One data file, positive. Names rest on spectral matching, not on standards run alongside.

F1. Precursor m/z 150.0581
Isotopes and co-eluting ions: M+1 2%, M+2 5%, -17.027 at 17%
++++ [> 50 %]	56.049 [C3H6N+ (loss of C2H6O2S)] / 61.011 [C2H5S+ (loss of C3H7NO2)]
+++ [15–50 %]	104.053 [C4H10NS+ (loss of CH2O2)] / 133.032 [C5H9O2S+ (loss of NH3)]
++ [4–15 %]	74.024 [C2H4NO2+ (loss of C3H8S)] / 74.060 [C3H8NO+ (loss of C2H4OS)] / 87.026 [C4H7S+ (loss of CH5NO2)] / 102.055 [C4H8NO2+ (loss of CH4S)]
Result: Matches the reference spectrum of Methionine. Formula C5H11NO2S, ion [M+H]+, structure C(CC(N)C(=O)O)SC. Observed at 11.5 min. Energy setting: 50.

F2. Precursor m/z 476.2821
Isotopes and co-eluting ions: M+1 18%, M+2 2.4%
++++ [> 50 %]	70.065 [C4H8N+] / 86.096 [C5H12N+] / 173.128 [C8H17N2O2+] / 476.282 [C19H38N7O7+ (precursor)]
+++ [15–50 %]	60.044 [C2H6NO+] / 74.060 [C3H8NO+] / 116.071 [C5H10NO2+] / 128.107 [C7H14NO+] / 158.092 [C6H12N3O2+] / 175.119 [C6H15N4O2+] / 259.141 [C10H19N4O4+]
++ [4–15 %]	60.056 / 115.087 [C5H11N2O+] / 144.077 [C5H10N3O2+]
Result: C19H38N7O7+; most likely C19H37N7O7 as [M+H]+. No structure assigned. Class: Polypeptides. Estimated probability 0.98. Observed at 11.5 min. Energy setting: 50.
Ranked candidates for C19H37N7O7 [M+H]+: CCC(C)C(NC(=O)C(N)CO)C(=O)NC(C(=O)NC(CCCNC(=N)N)C(=O)O)C(C)O (in silico) (0.19); none of these (0.81)

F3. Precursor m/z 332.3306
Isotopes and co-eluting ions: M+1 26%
++++ [> 50 %]	91.054 [C7H7+]
+++ [15–50 %]	58.065 [C3H8N+] / 240.269 [C16H34N+ (loss of C7H8)] / 332.331 [C23H42N+ (precursor)]
++ [4–15 %]	70.065 [C4H8N+] / 84.081 [C5H10N+]
Result: Ion formula C23H42N+; adduct and structure open. Class: Benzene and substituted derivatives. Estimated probability 1.00. Observed at 11.6 min. Energy setting: 50.

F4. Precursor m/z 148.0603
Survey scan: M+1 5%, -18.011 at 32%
++++ [> 50 %]	84.044 [C4H6NO+ (loss of CH2O2 + H2O)]
+++ [15–50 %]	102.055 [C4H8NO2+ (loss of CH2O2)]
++ [4–15 %]	56.049 [C3H6N+ (loss of C2H4O4)] / 85.084 / 130.050 [C5H8NO3+ (loss of H2O)]
Result: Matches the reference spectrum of glutamic acid. Formula C5H9NO4, ion [M+H]+, structure NC(CCC(=O)O)C(=O)O. Observed at 11.5 min. Energy setting: 50.

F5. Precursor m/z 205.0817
++++ [> 50 %]	70.029 [C3H4NO+] / 74.023 [C2H4NO2+] / 90.055 [C3H8NO2+]
+++ [15–50 %]	159.076 [C6H11N2O3+ (loss of CH2O2)]
++ [4–15 %]	60.044 [C2H6NO+]
Result: C7H13N2O5+; most likely C7H12N2O5 as [M+H]+. No structure assigned. Estimated probability 1.00. Observed at 11.5 min. Energy setting: 50.
Ranked candidates for C7H12N2O5 [M+H]+: beta-aspartyl-alanine, CC(NC(=O)CC(N)C(=O)O)C(=O)O (0.38); aspartylalanine, CC(NC(=O)C(N)CC(=O)O)C(=O)O (0.14); Ala-asp, CC(N)C(=O)NC(CC(=O)O)C(=O)O (0.03); none of these (0.45)

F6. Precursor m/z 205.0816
++++ [> 50 %]	70.029 [C3H4NO+] / 74.024 [C2H4NO2+]
+++ [15–50 %]	72.081 [C4H10N+] / 88.039 [C3H6NO2+] / 90.055 [C3H8NO2+] / 159.077 [C6H11N2O3+ (loss of CH2O2)]
++ [4–15 %]	46.029 [CH4NO+] / 68.932 / 92.059 / 99.056 [C4H7N2O+] / 100.860
Result: C7H13N2O5+; most likely C7H12N2O5 as [M+H]+. No structure assigned. Estimated probability 0.98. Observed at 11.6 min. Energy setting: 50.
Ranked candidates for C7H12N2O5 [M+H]+: beta-aspartyl-alanine, CC(NC(=O)CC(N)C(=O)O)C(=O)O (0.38); aspartylalanine, CC(NC(=O)C(N)CC(=O)O)C(=O)O (0.14); Ala-asp, CC(N)C(=O)NC(CC(=O)O)C(=O)O (0.03); none of these (0.45)

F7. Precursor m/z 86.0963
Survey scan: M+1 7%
++++ [> 50 %]	44.049 [C2H6N+ (loss of C3H6)] / 86.096 [C5H12N+ (precursor)]
+++ [15–50 %]	41.038 [C3H5+ (loss of C2H7N)] / 43.054 [C3H7+ (loss of C2H5N)] / 69.070 [C5H9+ (loss of NH3)]
++ [4–15 %]	57.057
+ [≤ 4 %]	42.034 / 58.065 [C3H8N+ (loss of C2H4)] / 69.033
Result: Ion formula C5H12N+; adduct and structure open. Estimated probability 1.00. Observed at 11.6 min. Energy setting: 50.

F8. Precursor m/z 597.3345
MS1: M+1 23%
++++ [> 50 %]	70.065 [C4H8N+]
+++ [15–50 %]	127.086 [C6H11N2O+]
++ [4–15 %]	84.081 [C5H10N+] / 129.102 [C6H13N2O+] / 130.086 [C6H12NO2+] / 141.102 [C7H13N2O+] / 147.113 [C6H15N2O2+] / 155.081 [C7H11N2O2+] / 226.119 [C10H16N3O3+] / 244.165 [C11H22N3O3+] / 301.187 [C13H25N4O4+] / 469.275 [C21H37N6O6+] / 597.334 [C26H45N8O8+ (precursor)]
+ [≤ 4 %]	526.300
Result: C26H45N8O8+; most likely C26H44N8O8 as [M+H]+. No structure assigned. Class: Polypeptides. Estimated probability 0.99. Observed at 11.5 min. Energy setting: 50.
Ranked candidates for C26H44N8O8 [M+H]+: CC(N)C(=O)NCC(=O)N1CCCC1C(=O)NC(C)C(=O)NCC(=O)N1CCCC1C(=O)NC(CCCCN)C(=O)O (in silico) (0.19); none of these (0.81)

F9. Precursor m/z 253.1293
++++ [> 50 %]	110.071 [C5H8N3+]
+++ [15–50 %]	56.050 [C3H6N+] / 60.044 [C2H6NO+] / 70.065 [C4H8N+] / 74.024 [C2H4NO2+] / 84.044 [C4H6NO+] / 130.050 [C5H8NO3+] / 166.054 / 189.087
++ [4–15 %]	75.027 / 83.061 [C4H7N2+] / 93.044 [C5H5N2+] / 149.027 / 156.077 [C6H10N3O2+ (loss of C5H7NO)]
Result: C11H17N4O3+; most likely C11H16N4O3 as [M+H]+. No structure assigned. Estimated probability 0.98. Observed at 11.6 min. Energy setting: 50.
Ranked candidates for C11H16N4O3 [M+H]+: Histidylproline, NC(Cc1c[nH]cn1)C(=O)N1CCCC1C(=O)O (0.21); none of these (0.79)

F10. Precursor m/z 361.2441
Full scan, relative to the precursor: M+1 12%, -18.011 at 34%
++++ [> 50 %]	84.081 [C5H10N+] / 129.102 [C6H13N2O+]
+++ [15–50 %]	74.060 [C3H8NO+]
++ [4–15 %]	56.049 [C3H6N+] / 84.044 [C4H6NO+] / 86.096 [C5H12N+] / 230.150 [C10H20N3O3+] / 260.196 [C12H26N3O3+]
+ [≤ 4 %]	130.086 / 147.113 / 248.161
Result: C16H33N4O5+; most likely C16H32N4O5 as [M+H]+. No structure assigned. Class: Polypeptides. Estimated probability 1.00. Observed at 11.5 min. Energy setting: 50.
Ranked candidates for C16H32N4O5 [M+H]+: Thr-Lys-Leu, CC(C)CC(NC(=O)C(CCCCN)NC(=O)C(N)C(C)O)C(=O)O (0.27); Thr-Lys-Ile, CCC(C)C(NC(=O)C(CCCCN)NC(=O)C(N)C(C)O)C(=O)O (0.05); none of these (0.68)

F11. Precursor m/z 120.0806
++++ [> 50 %]	103.054 [C8H7+ (loss of NH3)] / 120.081 [C8H10N+ (precursor)]
+++ [15–50 %]	56.049 [C3H6N+ (loss of C5H4)] / 74.060
++ [4–15 %]	91.054 [C7H7+ (loss of CH3N)] / 93.070 [C7H9+ (loss of HCN)] / 102.055
+ [≤ 4 %]	42.034 / 57.033 / 77.038 [C6H5+ (loss of C2H5N)] / 84.044
Result: Ion formula C8H10N+; adduct and structure open. Possibly formed in the source. Estimated probability 1.00. Observed at 11.5 min. Energy setting: 50.

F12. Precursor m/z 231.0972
++++ [> 50 %]	72.081 [C4H10N+] / 86.096 [C5H12N+]
+++ [15–50 %]	55.054 [C4H7+] / 56.049 [C3H6N+] / 74.060 [C3H8NO+] / 84.044 [C4H6NO+]
++ [4–15 %]	69.070 [C5H9+] / 102.055 [C4H8NO2+] / 120.066 [C4H10NO3+] / 130.050 [C5H8NO3+] / 170.045 [C7H8NO4+ (loss of C2H7NO)]
+ [≤ 4 %]	70.065
Result: Ion formula C9H15N2O5+; adduct and structure open. Class: Carboxylic acids and derivatives. Estimated probability 1.00. Observed at 11.6 min. Energy setting: 50.
Ranked candidates: Glu-Thr, CC(O)C(NC(=O)C(N)CCC(=O)O)C(=O)O as [M+H-H2O]+ (0.18); CC(O)C(NC(=O)C1CCC(=O)N1)C(=O)O as [M+H]+ (0.14); none of these (0.68)

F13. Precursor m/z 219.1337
++++ [> 50 %]	84.044 [C4H6NO+] / 130.050 [C5H8NO3+ (loss of C4H11NO)] / 148.060 [C5H10NO4+ (loss of C4H9N)]
+++ [15–50 %]	60.044 [C2H6NO+] / 74.060 [C3H8NO+] / 86.096 [C5H12N+] / 102.055 [C4H8NO2+]
++ [4–15 %]	56.049 [C3H6N+] / 72.081 [C4H10N+] / 118.087 [C5H12NO2+] / 132.102 [C6H14NO2+ (loss of C3H5NO2)]
+ [≤ 4 %]	70.065
Result: C9H19N2O4+; most likely C9H18N2O4 as [M+H]+. No structure assigned. Class: Carboxylic acids and derivatives. Estimated probability 0.98. Observed at 11.5 min. Energy setting: 50.

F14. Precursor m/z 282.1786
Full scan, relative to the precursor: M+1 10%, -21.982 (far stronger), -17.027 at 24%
++++ [> 50 %]	151.084 [C6H12N2NaO+] / 169.095 [C6H14N2NaO2+] / 282.179 [C12H25N3NaO3+ (precursor)]
+++ [15–50 %]	58.066
Result: C12H25N3NaO3+; most likely C12H25N3O3 as [M+Na]+. No structure assigned. Class: Carboxylic acids and derivatives. Estimated probability 0.97. Observed at 11.5 min. Energy setting: 50.

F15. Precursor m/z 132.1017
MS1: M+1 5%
++++ [> 50 %]	86.096 [C5H12N+ (loss of CH2O2)]
++ [4–15 %]	44.049 [C2H6N+ (loss of C4H8O2)] / 57.033 / 69.070 [C5H9+ (loss of CH5NO2)] / 86.060
+ [≤ 4 %]	41.038 [C3H5+ (loss of C3H9NO2)]
Result: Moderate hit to Leucine, CC(C)CC(N)C(=O)O; C6H13NO2 as [M+H]+. The formula is firmer than the structure. Ambiguous: Norleucine (CCCCC(N)C(=O)O) fits too. (Carboxylic acids and derivatives). Observed at 11.5 min. Energy setting: 50.

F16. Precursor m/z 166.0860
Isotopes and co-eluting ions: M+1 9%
++++ [> 50 %]	120.081 [C8H10N+ (loss of CH2O2)]
++ [4–15 %]	103.054 [C8H7+ (loss of CH5NO2)]
Result: Putatively Phenylalanine (C9H11NO2, [M+H]+): NC(Cc1ccccc1)C(=O)O. Compound class: Organic acids and derivatives > Carboxylic acids and derivatives. Observed at 11.5 min. Energy setting: 50.

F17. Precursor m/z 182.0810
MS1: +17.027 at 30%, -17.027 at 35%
++++ [> 50 %]	91.054 [C7H7+ benzyl/tropylium] / 123.044 [C7H7O2+ (loss of C2H5NO)] / 136.075 [C8H10NO+ tyrosine immonium]
+++ [15–50 %]	77.888 / 95.049 [C6H7O+ (loss of C3H5NO2)] / 119.049 [C8H7O+ (loss of CH5NO2)]
Result: Putatively Tyrosine (C9H11NO3, [M+H]+): c1cc(O)ccc1CC(N)C(=O)O Stereochemistry is not determined. Observed at 11.5 min. Energy setting: 50.

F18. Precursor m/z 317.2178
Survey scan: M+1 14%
++++ [> 50 %]	84.081 [C5H10N+] / 129.102 [C6H13N2O+]
++ [4–15 %]	86.096 [C5H12N+] / 186.123 [C8H16N3O2+]
+ [≤ 4 %]	72.081
Result: C14H29N4O4+; most likely C14H28N4O4 as [M+H]+. No structure assigned. Class: Polypeptides. Estimated probability 0.99. Observed at 11.6 min. Energy setting: 50.

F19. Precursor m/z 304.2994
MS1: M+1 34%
++++ [> 50 %]	91.054 [C7H7+]
+++ [15–50 %]	58.065 [C3H8N+] / 212.238 [C14H30N+ (loss of C7H8)] / 304.300 [C21H38N+ (precursor)]
++ [4–15 %]	70.065 [C4H8N+] / 84.081 [C5H10N+]
Result: Ion formula C21H38N+; adduct and structure open. Class: Benzene and substituted derivatives. Estimated probability 1.00. Observed at 11.5 min. Energy setting: 50.

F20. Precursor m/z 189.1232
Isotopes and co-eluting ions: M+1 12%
++++ [> 50 %]	72.081 [C4H10N+] / 86.096 [C5H12N+]
+++ [15–50 %]	44.049 [C2H6N+] / 74.060 [C3H8NO+] / 84.044 [C4H6NO+] / 86.060 [C4H8NO+]
++ [4–15 %]	44.052 / 47.906 / 56.049 [C3H6N+] / 69.070 [C5H9+] / 84.081 [C5H10N+] / 116.034 [C4H6NO3+ (loss of C4H11N)] / 130.050 [C5H8NO3+ (loss of C3H9N)] / 132.102 [C6H14NO2+ (loss of C2H3NO)]
Result: C8H17N2O3+; most likely C8H16N2O3 as [M+H]+. No structure assigned. Class: Carboxylic acids and derivatives. Estimated probability 0.94. Observed at 11.6 min. Energy setting: 50.

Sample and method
Mass spectrometer: Thermo Orbitrap Exploris 240
Run type: pooled QC
Run details: material: Bacterial cells
Title: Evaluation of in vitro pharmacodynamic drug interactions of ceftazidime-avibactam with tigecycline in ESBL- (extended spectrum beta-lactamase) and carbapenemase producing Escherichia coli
